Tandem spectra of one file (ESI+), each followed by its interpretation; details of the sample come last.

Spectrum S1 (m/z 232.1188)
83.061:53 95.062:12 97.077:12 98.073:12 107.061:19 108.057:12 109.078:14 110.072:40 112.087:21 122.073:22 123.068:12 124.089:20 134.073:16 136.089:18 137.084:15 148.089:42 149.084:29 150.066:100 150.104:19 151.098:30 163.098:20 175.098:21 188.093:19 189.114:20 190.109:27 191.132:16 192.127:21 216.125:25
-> The ion is C11H14N5O+. This ion alone may not settle the call. Eluted at 430 s.
Assigned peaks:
190.109: C9H12N5+ (loss of C2H2O)
189.114: C10H13N4+ (loss of HNCO)
188.093: C9H10N5+ (loss of C2H4O)
175.098: C9H11N4+ (loss of C2H3NO)
163.098: C8H11N4+ (loss of C3H3NO)
151.098: C7H11N4+ (loss of C4H3NO)
150.066: C7H8N3O+ (loss of C4H6N2)
149.084: C9H11NO+•
137.084: C8H11NO+•
123.068: C7H9NO+•
122.073: C8H10O+•
112.087: C5H10N3+ (loss of C6H4N2O)
110.072: C5H8N3+ (loss of C6H6N2O)
108.057: C7H8O+•
107.061: C6H7N2+ (loss of C5H7N3O)
97.077: C5H9N2+ (loss of C6H5N3O)
83.061: C4H7N2+ (loss of C7H7N3O)

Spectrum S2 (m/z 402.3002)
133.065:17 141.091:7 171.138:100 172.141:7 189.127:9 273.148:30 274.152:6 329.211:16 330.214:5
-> No confident match or formula. Eluted at 343 s.

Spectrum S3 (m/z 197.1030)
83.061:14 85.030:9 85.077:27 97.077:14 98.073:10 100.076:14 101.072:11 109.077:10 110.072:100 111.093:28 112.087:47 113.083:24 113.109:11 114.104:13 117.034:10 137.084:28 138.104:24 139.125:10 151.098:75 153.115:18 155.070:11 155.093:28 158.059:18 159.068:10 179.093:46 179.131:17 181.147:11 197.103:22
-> C8H13N4O2+; most likely C8H12N4O2 as [M+H]+. No structure assigned. Eluted at 395 s.
Chance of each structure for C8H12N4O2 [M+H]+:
2-acetamido-3-(1H-imidazol-5-yl)propanamide, CC(=O)NC(Cc1cnc[nH]1)C(N)=O 9%
N-acetyl-2-amino-3-(1H-imidazol-5-yl)propanamide, CC(=O)NC(=O)C(N)Cc1cnc[nH]1 6%
CC(=N)NC(Cc1cnc[nH]1)C(=O)O (in silico) 3%
other 82%
Assigned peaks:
197.103: C8H13N4O2+ (precursor)
179.093: C8H11N4O+ (loss of H2O)
155.093: C6H11N4O+ (loss of C2H2O)
155.070: C6H9N3O2+•
151.098: C7H11N4+ (loss of CH2O2)
113.083: C4H9N4+ (loss of C4H4O2)
112.087: C5H10N3+ (loss of C3H3NO2)
110.072: C5H8N3+ (loss of C3H5NO2)
100.076: C5H10NO+ (loss of C3H3N3O)
97.077: C5H9N2+ (loss of C3H4N2O2)
83.061: C4H7N2+ (loss of C4H6N2O2)

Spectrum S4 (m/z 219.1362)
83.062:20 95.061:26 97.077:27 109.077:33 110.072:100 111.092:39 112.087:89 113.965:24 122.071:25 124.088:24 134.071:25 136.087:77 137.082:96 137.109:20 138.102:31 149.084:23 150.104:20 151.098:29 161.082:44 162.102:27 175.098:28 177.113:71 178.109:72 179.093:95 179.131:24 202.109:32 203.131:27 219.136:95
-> The ion is C10H15N6+. Eluted at 445 s.
Assigned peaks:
219.136: C10H15N6+ (precursor)
202.109: C10H12N5+ (loss of NH3)
178.109: C8H12N5+ (loss of C2H3N)
175.098: C9H11N4+ (loss of CH4N2)
162.102: C9H12N3+ (loss of CH3N3)
161.082: C8H9N4+ (loss of C2H6N2)
151.098: C7H11N4+ (loss of C3H4N2)
138.102: C7H12N3+ (loss of C3H3N3)
137.082: C6H9N4+ (loss of C4H6N2)
136.087: C7H10N3+ (loss of C3H5N3)
134.071: C7H8N3+ (loss of C3H7N3)
124.088: C6H10N3+ (loss of C4H5N3)
122.071: C6H8N3+ (loss of C4H7N3)
112.087: C5H10N3+ (loss of C5H5N3)
111.092: C6H11N2+ (loss of C4H4N4)
110.072: C5H8N3+ (loss of C5H7N3)
109.077: C6H9N2+ (loss of C4H6N4)
97.077: C5H9N2+ (loss of C5H6N4)
95.061: C5H7N2+ (loss of C5H8N4)

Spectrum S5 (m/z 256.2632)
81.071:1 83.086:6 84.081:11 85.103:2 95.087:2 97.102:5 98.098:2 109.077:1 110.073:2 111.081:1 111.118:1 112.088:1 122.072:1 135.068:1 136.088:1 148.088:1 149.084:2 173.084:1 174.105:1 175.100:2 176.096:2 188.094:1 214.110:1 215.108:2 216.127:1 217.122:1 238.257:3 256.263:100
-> The ion is C16H34NO+. Eluted at 354 s.
Assigned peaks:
256.263: C16H34NO+ (precursor)
111.081: C7H11O+ (loss of C9H23N)
97.102: C7H13+ (loss of C9H21NO)
84.081: C5H10N+ (loss of C11H24O)
83.086: C6H11+ (loss of C10H23NO)
81.071: C6H9+ (loss of C10H25NO)

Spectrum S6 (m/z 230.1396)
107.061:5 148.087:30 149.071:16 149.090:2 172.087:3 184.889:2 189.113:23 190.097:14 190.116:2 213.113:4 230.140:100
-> The ion is C12H16N5+. Eluted at 466 s.
Assigned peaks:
230.140: C12H16N5+ (precursor)
213.113: C12H13N4+ (loss of NH3)
189.113: C10H13N4+ (loss of C2H3N)
172.087: C10H10N3+ (loss of C2H6N2)
149.071: C6H7N5+•
148.087: C8H10N3+ (loss of C4H6N2)
107.061: C6H7N2+ (loss of C6H9N3)

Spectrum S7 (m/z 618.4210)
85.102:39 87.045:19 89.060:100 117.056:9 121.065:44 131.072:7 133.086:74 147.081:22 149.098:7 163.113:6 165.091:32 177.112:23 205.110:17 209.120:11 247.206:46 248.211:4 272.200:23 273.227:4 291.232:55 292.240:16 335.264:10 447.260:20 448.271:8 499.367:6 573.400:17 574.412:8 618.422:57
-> C32H60NO10+; most likely C32H56O10 as [M+NH4]+. No structure assigned. Eluted at 335 s.
Chance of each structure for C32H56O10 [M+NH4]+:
CCCCCCCCCc1ccc(OCCOCCOCCOCCOCCOCCOCCOCCC(=O)O)cc1 30%
CCCCCCCCCc1ccc(OCCOCCOCCOCCOCCOCCOCCOCC(=O)OC)cc1 3%
other 67%
Assigned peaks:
618.422: C32H60NO10+ (precursor)
573.400: C31H57O9+ (loss of CH3NO)
447.260: C22H39O9+ (loss of C10H21NO)
292.240: C19H32O2+•
291.232: C19H31O2+
247.206: C17H27O+
209.120: C15H15N+•
205.110: C12H15NO2+•
177.112: C8H17O4+
165.091: C10H13O2+
147.081: C10H11O+
133.086: C6H13O3+
121.065: C8H9O+
89.060: C4H9O2+
87.045: C4H7O2+
85.102: C6H13+

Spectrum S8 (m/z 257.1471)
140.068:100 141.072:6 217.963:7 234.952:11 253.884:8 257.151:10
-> The ion is C10H22N2NaO4+. Eluted at 537 s.
Assigned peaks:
140.068: C5H11NNaO2+ (loss of C5H11NO2)

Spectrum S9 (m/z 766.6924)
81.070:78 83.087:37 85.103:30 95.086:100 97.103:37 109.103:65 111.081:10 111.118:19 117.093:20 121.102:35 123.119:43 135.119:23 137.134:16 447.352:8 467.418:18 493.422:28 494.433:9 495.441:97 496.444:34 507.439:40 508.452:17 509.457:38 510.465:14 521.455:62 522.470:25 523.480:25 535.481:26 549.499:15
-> Lipid: TG 44:1 (C47H88O6, [M+NH4]+). Sum composition; the individual chains are not resolved. Eluted at 399 s.
Assigned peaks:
509.457: C32H61O4+
495.441: C31H59O4+
121.102: C9H13+
111.118: C8H15+
111.081: C7H11O+
95.086: C7H11+
81.070: C6H9+

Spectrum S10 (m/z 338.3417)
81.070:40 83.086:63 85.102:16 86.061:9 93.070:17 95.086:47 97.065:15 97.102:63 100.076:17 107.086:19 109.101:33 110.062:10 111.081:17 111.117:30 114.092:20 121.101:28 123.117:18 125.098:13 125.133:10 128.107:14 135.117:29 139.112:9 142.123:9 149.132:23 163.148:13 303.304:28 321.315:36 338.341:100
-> The ion is C22H44NO+. Likely class: Fatty Acyls. Eluted at 350 s.
Assigned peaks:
338.341: C22H44NO+ (precursor)
321.315: C22H41O+ (loss of NH3)
163.148: C12H19+ (loss of C10H25NO)
149.132: C11H17+ (loss of C11H27NO)
142.123: C8H16NO+ (loss of C14H28)
139.112: C9H15O+ (loss of C13H29N)
135.117: C10H15+
128.107: C7H14NO+
125.133: C9H17+
123.117: C9H15+
121.101: C9H13+
114.092: C6H12NO+
111.117: C8H15+
111.081: C7H11O+
109.101: C8H13+
107.086: C8H11+
100.076: C5H10NO+
97.102: C7H13+
97.065: C6H9O+
95.086: C7H11+
93.070: C7H9+
86.061: C4H8NO+
85.102: C6H13+
83.086: C6H11+
81.070: C6H9+

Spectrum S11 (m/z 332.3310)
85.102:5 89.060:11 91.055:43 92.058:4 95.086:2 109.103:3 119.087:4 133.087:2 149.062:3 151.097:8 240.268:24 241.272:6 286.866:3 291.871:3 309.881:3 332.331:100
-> [M]+ of C23H42N: Benzyl-dimethyl-tetradecylammonium, CCCCCCCCCCCCCC[N+](C)(C)Cc1ccccc1, or an isomer much like it. Eluted at 337 s.
Chance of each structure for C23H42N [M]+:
Benzyl-dimethyl-tetradecylammonium, CCCCCCCCCCCCCC[N+](C)(C)Cc1ccccc1 90%
other 10%
Assigned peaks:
332.331: C23H42N+ (precursor)
240.268: C16H34N+ (loss of C7H8)
95.086: C7H11+
91.055: C7H7+
85.102: C6H13+

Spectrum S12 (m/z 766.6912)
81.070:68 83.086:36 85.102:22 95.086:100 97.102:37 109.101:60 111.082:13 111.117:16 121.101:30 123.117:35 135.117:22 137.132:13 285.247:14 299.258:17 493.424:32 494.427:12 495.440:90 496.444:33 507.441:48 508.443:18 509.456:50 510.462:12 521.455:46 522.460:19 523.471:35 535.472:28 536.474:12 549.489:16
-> Lipid: TG 44:1 (C47H88O6, [M+NH4]+). Eluted at 363 s.
Assigned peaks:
549.489: C35H65O4+
535.472: C34H63O4+
509.456: C32H61O4+
507.441: C32H59O4+
299.258: C18H35O3+
137.132: C10H17+
135.117: C10H15+
123.117: C9H15+
121.101: C9H13+
111.117: C8H15+
109.101: C8H13+
97.102: C7H13+
95.086: C7H11+
85.102: C6H13+
83.086: C6H11+
81.070: C6H9+

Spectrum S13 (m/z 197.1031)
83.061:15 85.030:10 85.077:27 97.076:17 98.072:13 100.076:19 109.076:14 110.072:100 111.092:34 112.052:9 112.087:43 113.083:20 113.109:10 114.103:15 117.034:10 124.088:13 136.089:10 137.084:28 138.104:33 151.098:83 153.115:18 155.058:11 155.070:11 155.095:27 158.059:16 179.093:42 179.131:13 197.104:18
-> C8H13N4O2+; most likely C8H12N4O2 as [M+H]+. No structure assigned. Eluted at 427 s.
Chance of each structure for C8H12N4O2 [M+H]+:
2-acetamido-3-(1H-imidazol-5-yl)propanamide, CC(=O)NC(Cc1cnc[nH]1)C(N)=O 9%
N-acetyl-2-amino-3-(1H-imidazol-5-yl)propanamide, CC(=O)NC(=O)C(N)Cc1cnc[nH]1 6%
CC(=N)NC(Cc1cnc[nH]1)C(=O)O (in silico) 3%
other 82%
Assigned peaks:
197.104: C8H13N4O2+ (precursor)
179.093: C8H11N4O+ (loss of H2O)
155.070: C6H9N3O2+•
155.058: C5H7N4O2+ (loss of C3H6)
151.098: C7H11N4+ (loss of CH2O2)
114.103: C5H12N3+ (loss of C3HNO2)
113.083: C4H9N4+ (loss of C4H4O2)
112.087: C5H10N3+ (loss of C3H3NO2)
111.092: C6H11N2+ (loss of C2H2N2O2)
110.072: C5H8N3+ (loss of C3H5NO2)
109.076: C6H9N2+ (loss of C2H4N2O2)
100.076: C5H10NO+ (loss of C3H3N3O)
98.072: C4H8N3+ (loss of C4H5NO2)
97.076: C5H9N2+ (loss of C3H4N2O2)
83.061: C4H7N2+ (loss of C4H6N2O2)

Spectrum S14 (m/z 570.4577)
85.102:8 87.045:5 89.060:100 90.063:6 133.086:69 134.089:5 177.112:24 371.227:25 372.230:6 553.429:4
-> C29H64NO9+; most likely C29H60O9 as [M+NH4]+. No structure assigned. Eluted at 338 s.
Chance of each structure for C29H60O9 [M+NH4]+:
CCCCCCCCCCCC(C)OCCOCCOCCOCCOCCOCCOCCOCCO 26%
CCCCCCCCCCCCCOCCOCCOCCOCCOCCOCCOCCOCCO 14%
CCCCCCCCCCC(CC)OCCOCCOCCOCCOCCOCCOCCOCCO (in silico) 4%
CCCCCCC(CCCCCC)OCCOCCOCCOCCOCCOCCOCCOCCO (in silico) 3%
other 53%
Assigned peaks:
177.112: C8H17O4+
133.086: C6H13O3+
89.060: C4H9O2+
87.045: C4H7O2+
85.102: C6H13+

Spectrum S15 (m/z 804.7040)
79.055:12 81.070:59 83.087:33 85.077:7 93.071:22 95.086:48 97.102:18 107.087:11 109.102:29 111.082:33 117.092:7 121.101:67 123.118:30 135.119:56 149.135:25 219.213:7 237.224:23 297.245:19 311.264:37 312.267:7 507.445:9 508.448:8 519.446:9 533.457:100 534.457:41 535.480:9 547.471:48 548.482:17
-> The ion is C48H95NNaO6+. This ion alone may not settle the call. Eluted at 393 s.
Assigned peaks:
547.471: C33H64NaO4+
533.457: C32H62NaO4+
297.245: C21H31N+•
121.101: C9H13+
117.092: C6H13O2+
107.087: C8H11+
97.102: C7H13+
95.086: C7H11+
81.070: C6H9+
79.055: C6H7+

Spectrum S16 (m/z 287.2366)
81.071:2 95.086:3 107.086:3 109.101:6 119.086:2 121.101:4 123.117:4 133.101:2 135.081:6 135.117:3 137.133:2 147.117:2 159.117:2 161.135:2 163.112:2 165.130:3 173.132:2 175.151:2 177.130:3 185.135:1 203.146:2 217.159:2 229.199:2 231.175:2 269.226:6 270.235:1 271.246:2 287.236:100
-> The ion is C20H31O+. Eluted at 348 s.
Assigned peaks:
287.236: C20H31O+ (precursor)
270.235: C20H30+•
269.226: C20H29+ (loss of H2O)
231.175: C16H23O+ (loss of C4H8)
217.159: C15H21O+ (loss of C5H10)
173.132: C13H17+ (loss of C7H14O)
163.112: C11H15O+ (loss of C9H16)
159.117: C12H15+ (loss of C8H16O)
147.117: C11H15+ (loss of C9H16O)
137.133: C10H17+ (loss of C10H14O)
135.117: C10H15+ (loss of C10H16O)
135.081: C9H11O+ (loss of C11H20)
133.101: C10H13+ (loss of C10H18O)
123.117: C9H15+ (loss of C11H16O)
121.101: C9H13+ (loss of C11H18O)
119.086: C9H11+ (loss of C11H20O)
109.101: C8H13+ (loss of C12H18O)
107.086: C8H11+ (loss of C12H20O)
95.086: C7H11+ (loss of C13H20O)
81.071: C6H9+

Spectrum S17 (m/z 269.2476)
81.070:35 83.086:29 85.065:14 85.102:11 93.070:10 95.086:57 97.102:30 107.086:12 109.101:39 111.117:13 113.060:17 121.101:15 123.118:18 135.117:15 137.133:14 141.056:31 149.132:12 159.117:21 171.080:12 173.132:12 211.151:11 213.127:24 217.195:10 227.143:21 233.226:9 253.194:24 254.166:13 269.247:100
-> The ion is C17H33O2+. Eluted at 332 s.
Assigned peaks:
269.247: C17H33O2+ (precursor)
233.226: C17H29+ (loss of 2 H2O)
217.195: C16H25+ (loss of CH8O2)
137.133: C10H17+ (loss of C7H16O2)
135.117: C10H15+ (loss of C7H18O2)
121.101: C9H13+ (loss of C8H20O2)
113.060: C6H9O2+ (loss of C11H24)
111.117: C8H15+ (loss of C9H18O2)
109.101: C8H13+ (loss of C9H20O2)
107.086: C8H11+ (loss of C9H22O2)
97.102: C7H13+ (loss of C10H20O2)
95.086: C7H11+ (loss of C10H22O2)
93.070: C7H9+ (loss of C10H24O2)
85.102: C6H13+ (loss of C11H20O2)
85.065: C5H9O+ (loss of C12H24O)
83.086: C6H11+ (loss of C11H22O2)
81.070: C6H9+ (loss of C11H24O2)

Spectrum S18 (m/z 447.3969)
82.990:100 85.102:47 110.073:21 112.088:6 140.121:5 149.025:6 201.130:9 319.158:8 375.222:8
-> No annotation. Eluted at 435 s.

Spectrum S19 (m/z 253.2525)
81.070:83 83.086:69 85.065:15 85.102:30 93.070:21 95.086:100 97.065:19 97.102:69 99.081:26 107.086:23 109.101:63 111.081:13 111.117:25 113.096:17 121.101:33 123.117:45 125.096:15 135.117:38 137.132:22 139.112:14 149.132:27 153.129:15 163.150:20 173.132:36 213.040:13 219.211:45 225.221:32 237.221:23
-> The ion is C17H33O+. Eluted at 330 s.
Assigned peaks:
237.221: C16H29O+ (loss of CH4)
225.221: C15H29O+ (loss of C2H4)
219.211: C16H27+ (loss of CH6O)
139.112: C9H15O+ (loss of C8H18)
137.132: C10H17+ (loss of C7H16O)
135.117: C10H15+ (loss of C7H18O)
125.096: C8H13O+ (loss of C9H20)
123.117: C9H15+ (loss of C8H18O)
121.101: C9H13+ (loss of C8H20O)
113.096: C7H13O+ (loss of C10H20)
111.117: C8H15+ (loss of C9H18O)
111.081: C7H11O+ (loss of C10H22)
109.101: C8H13+ (loss of C9H20O)
107.086: C8H11+ (loss of C9H22O)
99.081: C6H11O+ (loss of C11H22)
97.102: C7H13+ (loss of C10H20O)
97.065: C6H9O+ (loss of C11H24)
95.086: C7H11+ (loss of C10H22O)
93.070: C7H9+ (loss of C10H24O)
85.102: C6H13+ (loss of C11H20O)
85.065: C5H9O+ (loss of C12H24)
83.086: C6H11+ (loss of C11H22O)
81.070: C6H9+ (loss of C11H24O)

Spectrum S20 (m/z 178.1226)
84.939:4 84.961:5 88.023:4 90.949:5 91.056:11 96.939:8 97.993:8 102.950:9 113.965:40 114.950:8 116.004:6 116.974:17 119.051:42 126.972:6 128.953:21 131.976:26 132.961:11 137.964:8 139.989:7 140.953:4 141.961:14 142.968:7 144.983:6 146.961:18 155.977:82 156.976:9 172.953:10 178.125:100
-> No confident match or formula. Eluted at 475 s.

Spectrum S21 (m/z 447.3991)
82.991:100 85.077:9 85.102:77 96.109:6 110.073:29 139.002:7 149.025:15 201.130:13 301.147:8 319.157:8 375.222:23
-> No annotation. Eluted at 429 s.

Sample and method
Listed for the study as a whole: Homo sapiens, environmental samples
Acquired on: Orbitrap (Q-Exactive)
Preparation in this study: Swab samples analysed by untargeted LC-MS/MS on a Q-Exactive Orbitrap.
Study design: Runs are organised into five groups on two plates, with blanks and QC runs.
Material: swab
MassIVE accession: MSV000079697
